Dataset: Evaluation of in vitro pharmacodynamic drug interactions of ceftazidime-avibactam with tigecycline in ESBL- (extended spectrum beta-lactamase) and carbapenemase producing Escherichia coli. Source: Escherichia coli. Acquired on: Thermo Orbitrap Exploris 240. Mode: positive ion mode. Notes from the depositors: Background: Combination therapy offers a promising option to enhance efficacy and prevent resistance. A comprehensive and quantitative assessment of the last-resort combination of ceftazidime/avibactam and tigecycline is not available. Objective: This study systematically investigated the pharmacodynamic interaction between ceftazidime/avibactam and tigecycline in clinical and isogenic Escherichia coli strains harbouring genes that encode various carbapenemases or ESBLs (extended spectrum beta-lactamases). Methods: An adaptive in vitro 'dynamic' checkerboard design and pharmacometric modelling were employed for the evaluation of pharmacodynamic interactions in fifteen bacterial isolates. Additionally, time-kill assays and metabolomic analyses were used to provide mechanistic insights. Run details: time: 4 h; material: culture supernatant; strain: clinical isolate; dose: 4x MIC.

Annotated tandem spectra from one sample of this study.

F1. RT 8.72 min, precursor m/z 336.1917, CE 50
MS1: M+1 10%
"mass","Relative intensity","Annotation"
"58.0652","382","C3H8N+"
"70.0652","248","C4H8N+"
"82.0654","127","C5H8N+"
"84.0808","999","C5H10N+"
"108.9001","99",""
"110.0968","730","C7H12N+"
"117.1065","102",""
"133.1129","105",""
"136.0753","128","C8H10NO+"
"173.1284","164","C8H17N2O2+ (loss of C9H9NO2)"
"198.1974","106",""
Best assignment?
Ion C17H26N3O4+, likely [M+H]+ of C17H25N3O4; structure open. Likely class: Carboxylic acids and derivatives. Estimated probability 0.97.
Chance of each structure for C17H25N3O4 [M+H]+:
- NCCCN1CCCC1C(=O)NC(Cc1ccc(O)cc1)C(=O)O (in silico): 12%
- not listed: 88%

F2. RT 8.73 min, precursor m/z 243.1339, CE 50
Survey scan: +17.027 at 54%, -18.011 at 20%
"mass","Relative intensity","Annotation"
"56.0494","63","C3H6N+ (loss of C8H13NO4)"
"69.0700","74","C5H9+ (loss of C6H10N2O4)"
"70.0653","77","C4H8N+ (loss of C7H11NO4)"
"84.0444","902","C4H6NO+ (loss of C7H13NO3)"
"84.0808","192","C5H10N+ (loss of C6H9NO4)"
"86.0599","74","C4H8NO+ (loss of C7H11NO3)"
"86.0964","999","C5H12N+ (loss of C6H7NO4)"
"98.0602","99","C5H8NO+ (loss of C6H11NO3)"
"98.0963","257","C6H12N+ (loss of C5H7NO4)"
"129.0659","79","C5H9N2O2+ (loss of C6H10O2)"
"132.0655","52","C5H10NO3+ (loss of C6H9NO)"
"132.1022","167","C6H14NO2+ (loss of C5H5NO2)"
"142.9329","44",""
"151.1234","54","C9H15N2+ (loss of C2H4O4)"
"197.1286","113","C10H17N2O2+ (loss of CH2O2)"
"226.1616","56",""
Which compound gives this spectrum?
The ion is C11H19N2O4+. Likely class: Carboxylic acids and derivatives. Estimated probability 1.00.

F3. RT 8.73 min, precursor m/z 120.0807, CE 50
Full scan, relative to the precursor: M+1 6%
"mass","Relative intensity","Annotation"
"42.0337","27","C2H4N+ (loss of C6H6)"
"56.0494","52","C3H6N+ (loss of C5H4)"
"74.0601","55",""
"77.0384","32","C6H5+ (loss of C2H5N)"
"91.0541","49","C7H7+ (loss of CH3N)"
"93.0698","90","C7H9+ (loss of HCN)"
"103.0542","511","C8H7+ (loss of NH3)"
"105.0447","20",""
"120.0807","999","precursor"
Annotation?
The ion is C8H10N+. May be an in-source fragment. Estimated probability 1.00.

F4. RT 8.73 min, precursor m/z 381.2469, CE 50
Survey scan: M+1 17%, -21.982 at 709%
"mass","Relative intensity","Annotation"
"70.0650","134","C4H8N+"
"71.9940","111",""
"123.0899","249","C5H12N2Na+"
"151.0844","211","C6H12N2NaO+"
"208.9450","135",""
"268.1633","879","C11H23N3NaO3+ (loss of C6H11NO)"
"381.2465","999","precursor"
Which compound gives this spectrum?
Ion C17H34N4NaO4+, likely [M+Na]+ of C17H34N4O4; structure open. Estimated probability 0.96.

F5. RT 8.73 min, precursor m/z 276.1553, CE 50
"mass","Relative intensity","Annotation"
"56.0494","99","C3H6N+"
"57.9837","41",""
"74.0598","65","C3H8NO+"
"84.0445","51","C4H6NO+ (loss of C7H16N2O4)"
"84.0806","999","C5H10N+ (loss of C6H12N2O5)"
"85.0839","476",""
"91.0546","92","C7H7+ (loss of C4H15N3O5)"
"111.0554","158","C5H7N2O+ (loss of C6H15NO4)"
"111.0920","47","C6H11N2+ (loss of C5H11NO5)"
"120.0808","64","C8H10N+ (loss of C3H12N2O5)"
"122.0958","55","C8H12N+ (loss of C3H10N2O5)"
"129.1021","74","C6H13N2O+ (loss of C5H9NO4)"
"130.0856","63","C6H12NO2+ (loss of C5H10N2O3)"
"139.0504","54","C6H7N2O2+ (loss of C5H15NO3)"
"139.0863","394","C7H11N2O+ (loss of C4H11NO4)"
"140.8952","50",""
"167.1173","96","C9H15N2O+ (loss of C2H7NO4)"
"180.2200","44",""
"195.1125","823","C10H15N2O2+ (loss of CH7NO3)"
"212.1394","182","C10H18N3O2+ (loss of CH2O2 + H2O)"
"259.1119","51",""
Which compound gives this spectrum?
Ion C11H22N3O5+, likely [M+H]+ of C11H21N3O5; structure open. Estimated probability 0.93.

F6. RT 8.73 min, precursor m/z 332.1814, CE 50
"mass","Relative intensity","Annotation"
"58.0651","420","C3H8N+"
"84.0806","36",""
"86.0963","131","C5H12N+"
"91.0542","999","C7H7+"
"157.1338","60","C8H17N2O+ (loss of C6H9NO5)"
"240.2676","223",""
"246.9117","26",""
"247.1051","26",""
"271.1507","25",""
What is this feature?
Ion C14H26N3O6+, likely [M+H]+ of C14H25N3O6; structure open. Likely class: Polypeptides. Estimated probability 0.97.
Chance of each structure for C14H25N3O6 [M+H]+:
- Ile-Ala-Glu, CCC(C)C(N)C(=O)NC(C)C(=O)NC(CCC(=O)O)C(=O)O: 27%
- Ala-Ile-Glu, CCC(C)C(NC(=O)C(C)N)C(=O)NC(CCC(=O)O)C(=O)O: 13%
- not listed: 60%

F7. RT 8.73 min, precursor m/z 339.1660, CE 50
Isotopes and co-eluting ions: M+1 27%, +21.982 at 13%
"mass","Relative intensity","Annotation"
"95.0603","272","C5H7N2+"
"107.0601","163","C6H7N2+"
"116.0624","82",""
"119.0606","255","C7H7N2+"
"121.0758","162","C7H9N2+"
"122.0715","250","C6H8N3+"
"134.0715","364","C7H8N3+"
"135.0560","122","C7H7N2O+"
"136.0869","318","C7H10N3+"
"147.0557","359","C8H7N2O+ (loss of C7H16N2O4)"
"153.0661","108","C7H9N2O2+ (loss of C8H14N2O3)"
"164.0819","999","C8H10N3O+ (loss of C7H13NO4)"
"180.0775","98","C8H10N3O2+ (loss of C7H13NO3)"
"180.9891","93",""
"227.9936","86",""
"228.1219","89",""
"247.1544","129",""
"293.1616","150","C14H21N4O3+ (loss of CH2O2)"
Which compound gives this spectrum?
Ion C15H23N4O5+, likely [M+H]+ of C15H22N4O5; structure open. Likely class: Carboxylic acids and derivatives. Estimated probability 0.92.

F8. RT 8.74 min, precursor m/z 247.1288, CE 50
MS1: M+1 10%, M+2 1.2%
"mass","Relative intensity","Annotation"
"69.0697","30",""
"70.0286","288","C3H4NO+ (loss of C7H15NO4)"
"70.0652","57","C4H8N+ (loss of C6H11NO5)"
"74.0236","376","C2H4NO2+ (loss of C8H15NO3)"
"86.0964","999","C5H12N+ (loss of C5H7NO5)"
"88.0392","27",""
"132.1018","152","C6H14NO2+ (loss of C4H5NO3)"
"155.1178","58","C8H15N2O+ (loss of C2H4O4)"
"201.1235","101","C9H17N2O3+ (loss of CH2O2)"
What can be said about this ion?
Ion C10H19N2O5+, likely [M+H]+ of C10H18N2O5; structure open. Estimated probability 0.98.
Chance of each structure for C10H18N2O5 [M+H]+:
- beta-Aspartylleucine, CC(C)CC(NC(=O)CC(N)C(=O)O)C(=O)O: 43%
- Asp-Ile, CCC(C)C(NC(=O)C(N)CC(=O)O)C(=O)O: 3%
- not listed: 54%

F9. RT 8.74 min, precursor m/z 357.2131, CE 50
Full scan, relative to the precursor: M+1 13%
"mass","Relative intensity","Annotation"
"56.0496","27",""
"70.0650","441","C4H8N+"
"72.0807","146","C4H10N+"
"84.0443","147","C4H6NO+"
"84.0807","999","C5H10N+"
"86.0965","61","C5H12N+"
"129.1021","936","C6H13N2O+"
"130.0862","73","C6H12NO2+"
"139.0869","49","C7H11N2O+"
"147.1130","63","C6H15N2O2+"
"183.1145","24",""
"183.1491","101","C10H19N2O+ (loss of C6H10N2O4)"
"222.1240","43","C11H16N3O2+ (loss of C5H13NO3)"
"240.1335","120","C11H18N3O3+ (loss of C5H11NO2)"
"258.1456","65",""
What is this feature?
The ion is C16H29N4O5+. Estimated probability 0.99.

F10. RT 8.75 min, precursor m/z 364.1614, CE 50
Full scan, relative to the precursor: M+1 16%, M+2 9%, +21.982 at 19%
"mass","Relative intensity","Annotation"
"70.0651","999","C4H8N+"
"84.0445","216","C4H6NO+"
"95.0604","24",""
"110.0713","349","C5H8N3+"
"156.0767","362","C6H10N3O2+"
"168.9496","22",""
"181.0975","226","C9H13N2O2+ (loss of C7H9N3O3)"
"191.0825","40",""
"209.0927","29",""
"364.1616","65","precursor"
Identity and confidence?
Ion C16H22N5O5+, likely [M+H]+ of C16H21N5O5; structure open. Likely class: Polypeptides. Estimated probability 0.92.
Chance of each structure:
- O=C1CCC(C(=O)N2CCCC2C(=O)NC(Cc2cnc[nH]2)C(=O)O)N1 as [M+H]+ (in silico): 17%
- NC(CCC(=O)O)C(=O)N1CCCC1C(=O)NC(Cc1cnc[nH]1)C(=O)O as [M+H-H2O]+: 8%
- O=C1CCC(C(=O)NC(CC2C=NC=N2)C(=O)N2CCCC2C(=O)O)N1 as [M+H]+: 3%
- not listed: 72%

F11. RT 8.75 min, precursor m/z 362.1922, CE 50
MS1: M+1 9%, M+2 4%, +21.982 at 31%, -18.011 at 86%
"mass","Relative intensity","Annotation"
"56.0494","177","C3H6N+"
"58.0650","104","C3H8N+"
"74.0598","519","C3H8NO+"
"84.0446","254","C4H6NO+"
"84.0808","75","C5H10N+"
"86.0965","830","C5H12N+"
"101.0712","310","C4H9N2O+"
"142.1226","122","C8H16NO+"
"148.0610","111","C5H10NO4+"
"187.1443","999","C9H19N2O2+ (loss of C6H9NO5)"
"359.0300","103",""
What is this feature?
Ion C15H28N3O7+, likely [M+H]+ of C15H27N3O7; structure open. Estimated probability 0.94.
Chance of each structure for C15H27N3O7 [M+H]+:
- Thr-Glu-Ile, CCC(C)C(NC(=O)C(CCC(=O)O)NC(=O)C(N)C(C)O)C(=O)O: 16%
- Thr-Ile-Glu, CCC(C)C(NC(=O)C(N)C(C)O)C(=O)NC(CCC(=O)O)C(=O)O: 3%
- not listed: 81%

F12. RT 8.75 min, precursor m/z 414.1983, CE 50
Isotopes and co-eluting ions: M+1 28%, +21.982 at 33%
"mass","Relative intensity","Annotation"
"62.0727","72",""
"70.0651","999","C4H8N+"
"84.0806","156","C5H10N+"
"85.9818","68",""
"86.0602","264","C4H8NO+"
"104.8843","68",""
"127.0864","145","C6H11N2O+"
"155.0818","138","C7H11N2O2+"
"166.0747","72",""
"169.0971","86","C8H13N2O2+"
"171.0755","164","C7H11N2O3+"
"182.9760","70",""
"226.1189","82","C10H16N3O3+ (loss of C7H12N2O4)"
"244.1301","201",""
"260.2000","77",""
"322.1599","63","C12H24N3O7+ (loss of C5H4N2)"
Which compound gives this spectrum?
Ion C17H28N5O7+, likely [M+H]+ of C17H27N5O7; structure open. Likely class: Polypeptides. Estimated probability 0.96.
Chance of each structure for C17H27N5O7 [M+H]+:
- CC(NC(=O)C1CCCN1C(=O)CNC(=O)C1CC(O)CN1)C(=O)NCC(=O)O (in silico): 17%
- not listed: 83%
